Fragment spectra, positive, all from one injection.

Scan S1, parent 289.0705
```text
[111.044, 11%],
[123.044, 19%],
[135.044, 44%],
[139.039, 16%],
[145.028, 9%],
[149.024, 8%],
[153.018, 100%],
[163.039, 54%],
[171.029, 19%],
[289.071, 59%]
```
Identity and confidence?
Likely formula C15H12O6 ([M+H]+, ion C15H13O6+). CE 27.5.
Peaks:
111.044 C6H7O2+
123.044 C7H7O2+
135.044 C8H7O2+
139.039 C7H7O3+
145.028 C9H5O2+
149.024 C8H5O3+
153.018 C7H5O4+
163.039 C9H7O3+
171.029 C7H7O5+
289.071 C15H13O6+ (precursor)
Structure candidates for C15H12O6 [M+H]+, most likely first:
2',3,4,4',6'-pentahydroxychalcone, O=C(C=Cc1ccc(O)c(O)c1)c1c(O)cc(O)cc1O: 0.14
Eriodictyol, O=C1CC(c2ccc(O)c(O)c2)Oc2cc(O)cc(O)c21: 0.14
O=C1c2cc(O)cc(O)c2OCC1c1ccc(O)c(O)c1: 0.08
other: 0.64

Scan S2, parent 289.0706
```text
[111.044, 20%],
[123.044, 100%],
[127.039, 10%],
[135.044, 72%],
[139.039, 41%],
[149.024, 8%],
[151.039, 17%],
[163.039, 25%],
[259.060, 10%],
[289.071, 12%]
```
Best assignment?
Likely formula C15H12O6 ([M+H]+, ion C15H13O6+). CE 27.5.
Peaks:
111.044 C6H7O2+
123.044 C7H7O2+
127.039 C6H7O3+
135.044 C8H7O2+
139.039 C7H7O3+
149.024 C8H5O3+
151.039 C8H7O3+
163.039 C9H7O3+
259.060 C14H11O5+
289.071 C15H13O6+ (precursor)
Structure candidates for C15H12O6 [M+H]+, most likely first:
O=C1Cc2c(O)cc(O)cc2OC1c1ccc(O)c(O)c1: 0.09
4-(5,7-dihydroxy-2H-chromen-3-yl)benzene-1,2,3-triol, Oc1cc(O)c2c(c1)OCC(c1ccc(O)c(O)c1O)=C2: 0.05
2-(2,6-dihydroxyphenyl)-5,7-dihydroxy-4H-chromen-3-one, O=C1Cc2c(O)cc(O)cc2OC1c1c(O)cccc1O: 0.03
other: 0.83

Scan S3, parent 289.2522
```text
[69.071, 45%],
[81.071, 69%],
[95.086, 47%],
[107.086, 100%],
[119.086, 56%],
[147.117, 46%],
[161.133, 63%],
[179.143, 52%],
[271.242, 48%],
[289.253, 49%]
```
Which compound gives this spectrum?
The ion is C20H33O+. CE 27.5.
Peaks:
69.071 C5H9+
81.071 C6H9+
95.086 C7H11+
107.086 C8H11+
119.086 C9H11+
147.117 C11H15+
161.133 C12H17+
179.143 C12H19O+
271.242 C20H31+
289.253 C20H33O+ (precursor)

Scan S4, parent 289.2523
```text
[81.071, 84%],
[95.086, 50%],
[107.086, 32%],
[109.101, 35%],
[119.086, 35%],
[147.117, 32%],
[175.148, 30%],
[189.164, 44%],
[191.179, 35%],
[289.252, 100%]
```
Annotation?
The ion is C20H33O+. CE 27.5.
Peaks:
81.071 C6H9+
95.086 C7H11+
107.086 C8H11+
109.101 C8H13+
119.086 C9H11+
147.117 C11H15+
175.148 C13H19+
189.164 C14H21+
191.179 C14H23+
289.252 C20H33O+ (precursor)

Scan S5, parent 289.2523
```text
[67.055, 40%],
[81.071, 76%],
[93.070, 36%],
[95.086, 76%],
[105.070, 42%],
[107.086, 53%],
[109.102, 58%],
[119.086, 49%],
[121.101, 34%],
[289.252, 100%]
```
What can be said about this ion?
The ion is C20H33O+. CE 27.5.
Peaks:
67.055 C5H7+
81.071 C6H9+
93.070 C7H9+
95.086 C7H11+
105.070 C8H9+
107.086 C8H11+
109.102 C8H13+
119.086 C9H11+
121.101 C9H13+
289.252 C20H33O+ (precursor)

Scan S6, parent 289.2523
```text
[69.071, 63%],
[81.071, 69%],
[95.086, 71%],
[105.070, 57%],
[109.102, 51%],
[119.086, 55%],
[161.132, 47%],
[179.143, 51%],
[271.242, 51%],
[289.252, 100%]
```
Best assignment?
The ion is C20H33O+. CE 27.5.
Peaks:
69.071 C5H9+
81.071 C6H9+
95.086 C7H11+
105.070 C8H9+
109.102 C8H13+
119.086 C9H11+
161.132 C12H17+
179.143 C12H19O+
271.242 C20H31+
289.252 C20H33O+ (precursor)

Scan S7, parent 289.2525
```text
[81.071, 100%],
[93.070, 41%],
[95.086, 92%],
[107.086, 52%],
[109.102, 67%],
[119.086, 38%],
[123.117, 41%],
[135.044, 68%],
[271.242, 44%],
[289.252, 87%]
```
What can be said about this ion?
The ion is C20H33O+. CE 27.5.
Peaks:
81.071 C6H9+
93.070 C7H9+
95.086 C7H11+
107.086 C8H11+
109.102 C8H13+
119.086 C9H11+
123.117 C9H15+
271.242 C20H31+
289.252 C20H33O+ (precursor)

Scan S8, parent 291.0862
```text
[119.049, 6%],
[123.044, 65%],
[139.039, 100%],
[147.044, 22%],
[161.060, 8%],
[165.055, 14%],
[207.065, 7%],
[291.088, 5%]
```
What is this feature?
Neutral formula C15H14O6 ([M+H]+); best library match epicatechin, SMILES Oc1cc(O)c2c(c1)OC(c1ccc(O)c(O)c1)C(O)C2. The spectrum does not separate it from 3`,4,4`,5,7-Pentahydroxyflavan (Oc1cc(O)c2c(c1)OC(c1ccc(O)c(O)c1)CC2O). CE 27.5.
Peaks:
119.049 C8H7O+
123.044 C7H7O2+
139.039 C7H7O3+
147.044 C9H7O2+
161.060 C10H9O2+
165.055 C9H9O3+
207.065 C11H11O4+
291.088 C15H15O6+ (precursor)

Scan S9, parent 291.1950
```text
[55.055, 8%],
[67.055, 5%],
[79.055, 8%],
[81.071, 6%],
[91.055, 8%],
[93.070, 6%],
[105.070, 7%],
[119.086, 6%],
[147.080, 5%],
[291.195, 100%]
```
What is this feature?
The ion is C18H27O3+. CE 27.5.
Peaks:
55.055 C4H7+
67.055 C5H7+
79.055 C6H7+
81.071 C6H9+
91.055 C7H7+
93.070 C7H9+
105.070 C8H9+
119.086 C9H11+
147.080 C10H11O+
291.195 C18H27O3+ (precursor)

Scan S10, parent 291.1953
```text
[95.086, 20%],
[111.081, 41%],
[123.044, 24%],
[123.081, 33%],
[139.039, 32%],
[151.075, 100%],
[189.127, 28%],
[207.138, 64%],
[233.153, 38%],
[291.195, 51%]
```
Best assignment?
The ion is C18H27O3+. CE 27.5.
Peaks:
95.086 C7H11+
111.081 C7H11O+
123.044 C7H7O2+
123.081 C8H11O+
139.039 C7H7O3+
151.075 C9H11O2+
189.127 C13H17O+
207.138 C13H19O2+
233.153 C15H21O2+
291.195 C18H27O3+ (precursor)

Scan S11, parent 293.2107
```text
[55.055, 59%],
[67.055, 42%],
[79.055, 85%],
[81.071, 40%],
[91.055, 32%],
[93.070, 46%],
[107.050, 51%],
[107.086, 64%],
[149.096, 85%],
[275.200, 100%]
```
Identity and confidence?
The ion is C18H29O3+. Likely class: Fatty Acyls. CE 27.5.
Peaks:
55.055 C4H7+
67.055 C5H7+
79.055 C6H7+
81.071 C6H9+
91.055 C7H7+
93.070 C7H9+
107.050 C7H7O+
107.086 C8H11+
149.096 C10H13O+
275.200 C18H27O2+

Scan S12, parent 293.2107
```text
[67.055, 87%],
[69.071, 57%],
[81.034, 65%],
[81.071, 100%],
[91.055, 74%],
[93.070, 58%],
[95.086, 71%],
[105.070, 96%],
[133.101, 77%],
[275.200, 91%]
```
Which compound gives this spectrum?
The ion is C18H29O3+. Likely class: Fatty Acyls. CE 27.5.
Peaks:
67.055 C5H7+
69.071 C5H9+
81.034 C5H5O+
81.071 C6H9+
91.055 C7H7+
93.070 C7H9+
95.086 C7H11+
105.070 C8H9+
133.101 C10H13+
275.200 C18H27O2+

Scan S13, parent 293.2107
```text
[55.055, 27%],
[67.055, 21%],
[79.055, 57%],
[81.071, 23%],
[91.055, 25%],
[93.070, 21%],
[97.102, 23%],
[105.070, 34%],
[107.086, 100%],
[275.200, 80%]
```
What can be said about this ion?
The ion is C18H29O3+. Likely class: Fatty Acyls. CE 27.5.
Peaks:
55.055 C4H7+
67.055 C5H7+
79.055 C6H7+
81.071 C6H9+
91.055 C7H7+
93.070 C7H9+
97.102 C7H13+
105.070 C8H9+
107.086 C8H11+
275.200 C18H27O2+

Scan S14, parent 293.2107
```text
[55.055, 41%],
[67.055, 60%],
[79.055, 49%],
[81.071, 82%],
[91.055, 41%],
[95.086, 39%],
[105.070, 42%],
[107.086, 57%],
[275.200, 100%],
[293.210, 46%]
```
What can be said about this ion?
The ion is C18H29O3+. Likely class: Fatty Acyls. CE 27.5.
Peaks:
55.055 C4H7+
67.055 C5H7+
79.055 C6H7+
81.071 C6H9+
91.055 C7H7+
95.086 C7H11+
105.070 C8H9+
107.086 C8H11+
275.200 C18H27O2+
293.210 C18H29O3+ (precursor)

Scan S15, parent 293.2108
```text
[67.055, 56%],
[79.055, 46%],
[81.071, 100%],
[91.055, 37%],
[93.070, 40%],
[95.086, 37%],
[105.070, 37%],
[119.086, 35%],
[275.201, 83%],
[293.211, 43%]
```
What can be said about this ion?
The ion is C18H29O3+. Likely class: Fatty Acyls. CE 27.5.
Peaks:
67.055 C5H7+
79.055 C6H7+
81.071 C6H9+
91.055 C7H7+
93.070 C7H9+
95.086 C7H11+
105.070 C8H9+
119.086 C9H11+
275.201 C18H27O2+
293.211 C18H29O3+ (precursor)

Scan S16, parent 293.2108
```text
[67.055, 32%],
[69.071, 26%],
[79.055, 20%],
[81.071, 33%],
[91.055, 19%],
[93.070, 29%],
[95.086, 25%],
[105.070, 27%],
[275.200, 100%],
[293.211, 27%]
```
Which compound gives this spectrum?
The ion is C18H29O3+. CE 27.5.
Peaks:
67.055 C5H7+
69.071 C5H9+
79.055 C6H7+
81.071 C6H9+
91.055 C7H7+
93.070 C7H9+
95.086 C7H11+
105.070 C8H9+
275.200 C18H27O2+
293.211 C18H29O3+ (precursor)
Structure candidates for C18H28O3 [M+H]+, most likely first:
FA 18:4+1O, CCC=CCC1C(=O)C=CC1CCCCCCCC(=O)O: 0.12
10-OPDA, CCC=CCC1C=CC(=O)C1CCCCCCCC(=O)O: 0.04
other: 0.84

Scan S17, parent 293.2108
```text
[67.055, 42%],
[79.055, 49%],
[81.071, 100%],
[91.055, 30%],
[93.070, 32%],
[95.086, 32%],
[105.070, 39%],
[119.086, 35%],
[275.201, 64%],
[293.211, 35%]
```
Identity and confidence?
The ion is C18H29O3+. CE 27.5.
Peaks:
67.055 C5H7+
79.055 C6H7+
81.071 C6H9+
91.055 C7H7+
93.070 C7H9+
95.086 C7H11+
105.070 C8H9+
119.086 C9H11+
275.201 C18H27O2+
293.211 C18H29O3+ (precursor)

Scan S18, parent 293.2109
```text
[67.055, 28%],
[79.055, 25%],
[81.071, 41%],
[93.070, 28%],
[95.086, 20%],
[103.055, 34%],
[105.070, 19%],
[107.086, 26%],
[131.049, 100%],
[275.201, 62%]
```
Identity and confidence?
The ion is C18H29O3+. CE 27.5.
Peaks:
67.055 C5H7+
79.055 C6H7+
81.071 C6H9+
93.070 C7H9+
95.086 C7H11+
103.055 C8H7+
105.070 C8H9+
107.086 C8H11+
131.049 C9H7O+
275.201 C18H27O2+

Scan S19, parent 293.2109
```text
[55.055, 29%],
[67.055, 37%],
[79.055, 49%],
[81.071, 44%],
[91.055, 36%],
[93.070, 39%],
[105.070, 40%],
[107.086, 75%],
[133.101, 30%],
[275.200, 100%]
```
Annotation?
The ion is C18H29O3+. CE 27.5.
Peaks:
55.055 C4H7+
67.055 C5H7+
79.055 C6H7+
81.071 C6H9+
91.055 C7H7+
93.070 C7H9+
105.070 C8H9+
107.086 C8H11+
133.101 C10H13+
275.200 C18H27O2+

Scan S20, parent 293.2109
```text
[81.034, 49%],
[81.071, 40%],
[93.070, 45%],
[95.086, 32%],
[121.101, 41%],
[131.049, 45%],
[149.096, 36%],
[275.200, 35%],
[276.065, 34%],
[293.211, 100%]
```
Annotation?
The ion is C18H29O3+. CE 27.5.
Peaks:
81.034 C5H5O+
81.071 C6H9+
93.070 C7H9+
95.086 C7H11+
121.101 C9H13+
131.049 C9H7O+
149.096 C10H13O+
275.200 C18H27O2+
293.211 C18H29O3+ (precursor)

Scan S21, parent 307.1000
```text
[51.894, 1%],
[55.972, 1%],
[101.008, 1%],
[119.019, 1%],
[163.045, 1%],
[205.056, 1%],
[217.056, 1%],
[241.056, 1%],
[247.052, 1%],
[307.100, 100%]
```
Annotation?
No confident match or formula. CE 27.5.

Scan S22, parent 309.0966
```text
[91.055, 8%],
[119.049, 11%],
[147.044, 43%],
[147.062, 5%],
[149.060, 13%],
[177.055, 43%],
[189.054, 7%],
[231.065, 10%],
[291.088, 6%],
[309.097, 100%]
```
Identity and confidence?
The ion is C15H17O7+. CE 27.5.
Peaks:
91.055 C7H7+
119.049 C8H7O+
147.044 C9H7O2+
149.060 C9H9O2+
177.055 C10H9O3+
189.054 C11H9O3+
231.065 C13H11O4+
309.097 C15H17O7+ (precursor)

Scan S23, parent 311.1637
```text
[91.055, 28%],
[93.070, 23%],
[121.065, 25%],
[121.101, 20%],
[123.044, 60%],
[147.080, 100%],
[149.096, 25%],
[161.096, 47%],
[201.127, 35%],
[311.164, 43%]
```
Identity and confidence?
The ion is C20H23O3+. CE 27.5.
Peaks:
91.055 C7H7+
93.070 C7H9+
121.065 C8H9O+
121.101 C9H13+
123.044 C7H7O2+
147.080 C10H11O+
149.096 C10H13O+
161.096 C11H13O+
201.127 C14H17O+
311.164 C20H23O3+ (precursor)

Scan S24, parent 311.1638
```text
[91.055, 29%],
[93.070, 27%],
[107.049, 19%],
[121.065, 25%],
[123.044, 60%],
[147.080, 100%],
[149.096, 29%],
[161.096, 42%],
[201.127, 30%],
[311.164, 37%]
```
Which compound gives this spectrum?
The ion is C20H23O3+. CE 27.5.
Peaks:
91.055 C7H7+
93.070 C7H9+
107.049 C7H7O+
121.065 C8H9O+
123.044 C7H7O2+
147.080 C10H11O+
149.096 C10H13O+
161.096 C11H13O+
201.127 C14H17O+
311.164 C20H23O3+ (precursor)

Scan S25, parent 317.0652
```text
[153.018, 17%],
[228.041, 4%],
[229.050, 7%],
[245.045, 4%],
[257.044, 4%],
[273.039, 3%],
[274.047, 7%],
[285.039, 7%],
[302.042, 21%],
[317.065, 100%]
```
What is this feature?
The ion is C16H13O7+. Likely class: Flavonoids. CE 27.5.
Peaks:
153.018 C7H5O4+
228.041 C13H8O4+•
229.050 C13H9O4+
245.045 C13H9O5+
257.044 C14H9O5+
273.039 C14H9O6+
274.047 C14H10O6+•
285.039 C15H9O6+
302.042 C15H10O7+•
317.065 C16H13O7+ (precursor)

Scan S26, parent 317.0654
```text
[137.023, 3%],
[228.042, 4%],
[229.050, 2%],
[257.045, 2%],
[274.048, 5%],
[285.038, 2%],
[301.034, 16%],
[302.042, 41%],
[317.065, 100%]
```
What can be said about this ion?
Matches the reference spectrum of 3-O-methylquercetin. Formula C16H12O7, ion [M+H]+, structure COc1c(-c2ccc(O)c(O)c2)oc2cc(O)cc(O)c2c1=O. A positional isomer or stereoisomer could give the same spectrum. Compound class: Phenylpropanoids and polyketides > Flavonoids. CE 27.5.
Peaks:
137.023 C7H5O3+
228.042 C13H8O4+•
229.050 C13H9O4+
257.045 C14H9O5+
274.048 C14H10O6+•
301.034 C15H9O7+
302.042 C15H10O7+•
317.065 C16H13O7+ (precursor)

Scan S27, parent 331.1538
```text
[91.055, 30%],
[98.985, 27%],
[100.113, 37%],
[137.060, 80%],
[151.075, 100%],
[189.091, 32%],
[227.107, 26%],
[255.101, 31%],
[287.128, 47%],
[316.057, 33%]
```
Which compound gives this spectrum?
The ion is C19H23O5+. CE 27.5.
Peaks:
91.055 C7H7+
137.060 C8H9O2+
151.075 C9H11O2+
189.091 C12H13O2+
227.107 C15H15O2+
255.101 C16H15O3+
287.128 C17H19O4+
Structure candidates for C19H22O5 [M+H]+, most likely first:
Tetrahydrosappanone A Trimethyl Ether, COc1ccc2c(c1)OCC(Cc1ccc(OC)c(OC)c1)C2O: 0.08
COc1cc(C2Cc3cc(CCCO)cc(OC)c3O2)ccc1O (in silico): 0.07
Fragransol B, COc1cc(C2Oc3c(OC)cc(CCO)cc3C2C)ccc1O: 0.04
other: 0.81

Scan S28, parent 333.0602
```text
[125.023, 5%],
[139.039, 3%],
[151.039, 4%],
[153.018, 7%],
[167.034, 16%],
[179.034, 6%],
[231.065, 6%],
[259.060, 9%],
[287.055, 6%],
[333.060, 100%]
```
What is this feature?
The ion is C16H13O8+. CE 27.5.
Peaks:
125.023 C6H5O3+
139.039 C7H7O3+
151.039 C8H7O3+
153.018 C7H5O4+
167.034 C8H7O4+
179.034 C9H7O4+
231.065 C13H11O4+
259.060 C14H11O5+
287.055 C15H11O6+
333.060 C16H13O8+ (precursor)

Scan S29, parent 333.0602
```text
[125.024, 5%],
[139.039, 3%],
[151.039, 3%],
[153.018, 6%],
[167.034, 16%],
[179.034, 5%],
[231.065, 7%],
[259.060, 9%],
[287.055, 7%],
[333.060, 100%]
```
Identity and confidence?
The ion is C16H13O8+. Likely class: Flavonoids. CE 27.5.
Peaks:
125.024 C6H5O3+
139.039 C7H7O3+
151.039 C8H7O3+
153.018 C7H5O4+
167.034 C8H7O4+
179.034 C9H7O4+
231.065 C13H11O4+
259.060 C14H11O5+
287.055 C15H11O6+
333.060 C16H13O8+ (precursor)

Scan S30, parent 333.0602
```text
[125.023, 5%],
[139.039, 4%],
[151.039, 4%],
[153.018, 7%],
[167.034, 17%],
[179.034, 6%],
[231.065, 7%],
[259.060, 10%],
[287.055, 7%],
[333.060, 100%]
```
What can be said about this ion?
The ion is C16H13O8+. Likely class: Flavonoids. CE 27.5.
Peaks:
125.023 C6H5O3+
139.039 C7H7O3+
151.039 C8H7O3+
153.018 C7H5O4+
167.034 C8H7O4+
179.034 C9H7O4+
231.065 C13H11O4+
259.060 C14H11O5+
287.055 C15H11O6+
333.060 C16H13O8+ (precursor)

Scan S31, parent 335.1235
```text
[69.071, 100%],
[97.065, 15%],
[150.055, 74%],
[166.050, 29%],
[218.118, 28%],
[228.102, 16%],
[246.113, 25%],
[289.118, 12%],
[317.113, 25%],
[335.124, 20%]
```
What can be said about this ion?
The ion is C16H19N2O6+. CE 27.5.
Peaks:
69.071 C5H9+
97.065 C6H9O+
150.055 C8H8NO2+
166.050 C8H8NO3+
218.118 C13H16NO2+
228.102 C14H14NO2+
246.113 C14H16NO3+
289.118 C15H17N2O4+
317.113 C16H17N2O5+
335.124 C16H19N2O6+ (precursor)

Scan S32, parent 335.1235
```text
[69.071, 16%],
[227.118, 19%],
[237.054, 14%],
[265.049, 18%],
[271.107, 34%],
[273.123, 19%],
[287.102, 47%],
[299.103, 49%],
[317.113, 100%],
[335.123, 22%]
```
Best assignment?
Likely formula C16H18N2O6 ([M+H]+, ion C16H19N2O6+). CE 27.5.
Peaks:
69.071 C5H9+
227.118 C14H15N2O+
237.054 C15H9O3+
271.107 C15H15N2O3+
273.123 C15H17N2O3+
287.102 C15H15N2O4+
299.103 C16H15N2O4+
317.113 C16H17N2O5+
335.123 C16H19N2O6+ (precursor)

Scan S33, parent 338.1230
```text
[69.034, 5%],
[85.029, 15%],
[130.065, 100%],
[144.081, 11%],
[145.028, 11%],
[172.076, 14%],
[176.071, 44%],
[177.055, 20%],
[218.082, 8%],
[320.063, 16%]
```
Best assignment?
The ion is C16H20NO7+. CE 27.5.
Peaks:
69.034 C4H5O+
85.029 C4H5O2+
130.065 C9H8N+
144.081 C10H10N+
145.028 C9H5O2+
172.076 C11H10NO+
176.071 C10H10NO2+
177.055 C10H9O3+
218.082 C12H12NO3+

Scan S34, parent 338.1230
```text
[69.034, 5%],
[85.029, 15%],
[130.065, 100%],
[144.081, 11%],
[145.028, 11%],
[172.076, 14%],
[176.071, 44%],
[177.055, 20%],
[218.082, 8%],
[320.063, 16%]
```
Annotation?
The ion is C16H20NO7+. CE 27.5.
Peaks:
69.034 C4H5O+
85.029 C4H5O2+
130.065 C9H8N+
144.081 C10H10N+
145.028 C9H5O2+
172.076 C11H10NO+
176.071 C10H10NO2+
177.055 C10H9O3+
218.082 C12H12NO3+

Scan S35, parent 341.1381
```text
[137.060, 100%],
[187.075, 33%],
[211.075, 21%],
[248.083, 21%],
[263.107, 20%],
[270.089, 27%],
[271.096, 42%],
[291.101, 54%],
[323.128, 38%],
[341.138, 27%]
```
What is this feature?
The ion is C20H21O5+. CE 27.5.
Peaks:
137.060 C8H9O2+
187.075 C12H11O2+
211.075 C14H11O2+
248.083 C17H12O2+•
263.107 C18H15O2+
270.089 C16H14O4+•
271.096 C16H15O4+
291.101 C19H15O3+
323.128 C20H19O4+
341.138 C20H21O5+ (precursor)

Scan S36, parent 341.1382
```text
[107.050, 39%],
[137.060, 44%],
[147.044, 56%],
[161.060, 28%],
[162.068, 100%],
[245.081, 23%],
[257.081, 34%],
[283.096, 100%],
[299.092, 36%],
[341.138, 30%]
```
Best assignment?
The ion is C20H21O5+. CE 27.5.
Peaks:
107.050 C7H7O+
137.060 C8H9O2+
147.044 C9H7O2+
161.060 C10H9O2+
162.068 C10H10O2+•
245.081 C14H13O4+
257.081 C15H13O4+
283.096 C17H15O4+
299.092 C17H15O5+
341.138 C20H21O5+ (precursor)

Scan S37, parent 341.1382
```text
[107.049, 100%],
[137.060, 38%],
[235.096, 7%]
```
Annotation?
The ion is C20H21O5+. CE 27.5.
Peaks:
107.049 C7H7O+
137.060 C8H9O2+
235.096 C13H15O4+

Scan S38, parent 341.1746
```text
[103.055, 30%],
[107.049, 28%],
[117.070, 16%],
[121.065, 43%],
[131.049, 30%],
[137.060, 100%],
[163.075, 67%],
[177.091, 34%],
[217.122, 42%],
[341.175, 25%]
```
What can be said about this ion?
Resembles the [M+H-2H2O]+ spectrum of Secoisolariciresinol (COc1cc(CC(CO)C(CO)Cc2ccc(O)c(OC)c2)ccc1O, m/z 327.1591); the precursor differs by +CH2. Ion formula C21H25O4+. The scaffold is a hypothesis. CE 27.5.
Peaks:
103.055 C8H7+
107.049 C7H7O+
117.070 C9H9+
121.065 C8H9O+
131.049 C9H7O+
137.060 C8H9O2+
163.075 C10H11O2+
177.091 C11H13O2+
217.122 C14H17O2+
341.175 C21H25O4+ (precursor)

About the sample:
Organism listed for the study: Carya illinoinensis
Instrument: Q Exactive
Title: Reference metabolome of Carya illinoinensis, several tissues, redundant spectra removed
